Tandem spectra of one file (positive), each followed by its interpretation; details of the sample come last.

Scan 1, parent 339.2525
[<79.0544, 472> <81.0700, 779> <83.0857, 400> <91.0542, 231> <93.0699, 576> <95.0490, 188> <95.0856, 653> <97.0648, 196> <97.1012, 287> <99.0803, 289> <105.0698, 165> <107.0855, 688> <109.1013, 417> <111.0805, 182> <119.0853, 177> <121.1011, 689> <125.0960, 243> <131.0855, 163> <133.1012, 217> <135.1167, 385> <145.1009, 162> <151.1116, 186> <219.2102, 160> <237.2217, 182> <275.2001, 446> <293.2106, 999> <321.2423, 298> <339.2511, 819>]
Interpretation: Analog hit: FA 18:2;O3 | [M+H-H2O]+ | delta +28.0313 | +C2H4. Ion formula C20H35O4+. The link is tentative. Retention time: 349 s.
Peaks:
m/z 79.0544 C6H7+
m/z 81.0700 C6H9+
m/z 83.0857 C6H11+
m/z 91.0542 C7H7+
m/z 93.0699 C7H9+
m/z 95.0490 C6H7O+
m/z 95.0856 C7H11+
m/z 97.0648 C6H9O+
m/z 97.1012 C7H13+
m/z 105.0698 C8H9+
m/z 107.0855 C8H11+
m/z 109.1013 C8H13+
m/z 111.0805 C7H11O+
m/z 119.0853 C9H11+
m/z 131.0855 C10H11+
m/z 135.1167 C10H15+
m/z 145.1009 C11H13+
m/z 151.1116 C10H15O+
m/z 275.2001 C18H27O2+
m/z 293.2106 C18H29O3+
m/z 321.2423 C20H33O3+
m/z 339.2511 precursor

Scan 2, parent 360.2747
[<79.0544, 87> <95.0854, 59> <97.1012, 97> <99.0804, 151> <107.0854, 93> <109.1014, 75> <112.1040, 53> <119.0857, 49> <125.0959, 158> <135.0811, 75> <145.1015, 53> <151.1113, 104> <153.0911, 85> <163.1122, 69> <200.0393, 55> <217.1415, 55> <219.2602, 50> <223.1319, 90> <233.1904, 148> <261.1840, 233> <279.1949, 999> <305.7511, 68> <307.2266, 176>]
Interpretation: Likely formula C19H34O5 ([M+NH4]+, ion C19H38NO5+). Retention time: 350 s.
Peaks:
m/z 79.0544 C6H7+
m/z 95.0854 C7H11+
m/z 97.1012 C7H13+
m/z 99.0804 C6H11O+
m/z 107.0854 C8H11+
m/z 109.1014 C8H13+
m/z 119.0857 C9H11+
m/z 145.1015 C11H13+
m/z 151.1113 C10H15O+
m/z 153.0911 C9H13O2+
m/z 163.1122 C11H15O+
m/z 233.1904 C16H25O+
m/z 261.1840 C17H25O2+
m/z 279.1949 C17H27O3+
m/z 307.2266 C19H31O3+

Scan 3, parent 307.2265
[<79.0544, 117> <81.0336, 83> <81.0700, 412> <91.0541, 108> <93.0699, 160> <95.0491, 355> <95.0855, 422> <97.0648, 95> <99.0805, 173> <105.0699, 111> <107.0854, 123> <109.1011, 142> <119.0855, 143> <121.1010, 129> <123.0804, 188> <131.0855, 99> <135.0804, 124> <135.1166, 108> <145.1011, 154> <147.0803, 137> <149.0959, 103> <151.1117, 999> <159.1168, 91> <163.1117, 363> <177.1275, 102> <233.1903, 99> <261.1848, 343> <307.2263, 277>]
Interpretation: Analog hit: FA 18:3;O2 | [M+H-H2O]+ | delta +14.0157 | +CH2. Ion formula C19H31O3+. The formula is firmer than the structure. Possibly an in-source product of scan 2. Retention time: 350 s.
Peaks:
m/z 79.0544 C6H7+
m/z 81.0336 C5H5O+
m/z 81.0700 C6H9+
m/z 91.0541 C7H7+
m/z 93.0699 C7H9+
m/z 95.0491 C6H7O+
m/z 95.0855 C7H11+
m/z 97.0648 C6H9O+
m/z 99.0805 C6H11O+
m/z 105.0699 C8H9+
m/z 107.0854 C8H11+
m/z 109.1011 C8H13+
m/z 119.0855 C9H11+
m/z 131.0855 C10H11+
m/z 135.1166 C10H15+
m/z 145.1011 C11H13+
m/z 147.0803 C10H11O+
m/z 149.0959 C10H13O+
m/z 151.1117 C10H15O+
m/z 159.1168 C12H15+
m/z 163.1117 C11H15O+
m/z 177.1275 C12H17O+
m/z 307.2263 precursor

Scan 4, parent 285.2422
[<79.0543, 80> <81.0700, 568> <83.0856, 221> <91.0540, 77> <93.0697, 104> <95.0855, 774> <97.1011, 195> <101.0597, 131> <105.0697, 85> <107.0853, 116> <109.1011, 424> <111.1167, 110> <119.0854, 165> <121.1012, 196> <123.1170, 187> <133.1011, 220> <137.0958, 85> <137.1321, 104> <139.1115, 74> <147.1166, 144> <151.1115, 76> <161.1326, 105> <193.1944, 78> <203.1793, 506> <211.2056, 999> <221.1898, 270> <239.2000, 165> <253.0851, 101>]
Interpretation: Likely formula C17H32O3 ([M+H]+, ion C17H33O3+). Retention time: 351 s.
Peaks:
m/z 79.0543 C6H7+
m/z 81.0700 C6H9+
m/z 83.0856 C6H11+
m/z 91.0540 C7H7+
m/z 93.0697 C7H9+
m/z 95.0855 C7H11+
m/z 97.1011 C7H13+
m/z 101.0597 C5H9O2+
m/z 105.0697 C8H9+
m/z 107.0853 C8H11+
m/z 109.1011 C8H13+
m/z 111.1167 C8H15+
m/z 119.0854 C9H11+
m/z 123.1170 C9H15+
m/z 137.0958 C9H13O+
m/z 137.1321 C10H17+
m/z 139.1115 C9H15O+
m/z 147.1166 C11H15+
m/z 151.1115 C10H15O+
m/z 193.1944 C14H25+
m/z 203.1793 C15H23+
m/z 211.2056 C14H27O+
m/z 221.1898 C15H25O+
m/z 239.2000 C15H27O2+

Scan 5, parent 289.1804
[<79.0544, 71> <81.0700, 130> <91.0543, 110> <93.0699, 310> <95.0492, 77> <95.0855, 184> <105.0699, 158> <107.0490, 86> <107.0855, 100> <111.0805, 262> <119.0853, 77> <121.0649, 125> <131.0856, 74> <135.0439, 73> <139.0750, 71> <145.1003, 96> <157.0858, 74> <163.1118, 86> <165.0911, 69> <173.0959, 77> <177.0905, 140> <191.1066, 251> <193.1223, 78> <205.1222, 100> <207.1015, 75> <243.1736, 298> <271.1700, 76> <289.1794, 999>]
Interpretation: The ion is C18H25O3+. Retention time: 352 s.
Peaks:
m/z 79.0544 C6H7+
m/z 81.0700 C6H9+
m/z 91.0543 C7H7+
m/z 93.0699 C7H9+
m/z 95.0492 C6H7O+
m/z 95.0855 C7H11+
m/z 105.0699 C8H9+
m/z 107.0490 C7H7O+
m/z 107.0855 C8H11+
m/z 111.0805 C7H11O+
m/z 119.0853 C9H11+
m/z 121.0649 C8H9O+
m/z 131.0856 C10H11+
m/z 135.0439 C8H7O2+
m/z 139.0750 C8H11O2+
m/z 145.1003 C11H13+
m/z 157.0858 C8H13O3+
m/z 163.1118 C11H15O+
m/z 165.0911 C10H13O2+
m/z 173.0959 C12H13O+
m/z 177.0905 C11H13O2+
m/z 191.1066 C12H15O2+
m/z 193.1223 C12H17O2+
m/z 205.1222 C13H17O2+
m/z 207.1015 C12H15O3+
m/z 243.1736 C17H23O+
m/z 271.1700 C18H23O2+
m/z 289.1794 precursor

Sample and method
Source given for the study: Homo sapiens
MS platform: Q Exactive
Study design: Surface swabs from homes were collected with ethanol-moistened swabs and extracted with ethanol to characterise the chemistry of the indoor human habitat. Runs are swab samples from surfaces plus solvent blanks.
Setting: house
Extract: ethanol
Material: surface swab
Project: Homechem LCMS data
Keywords: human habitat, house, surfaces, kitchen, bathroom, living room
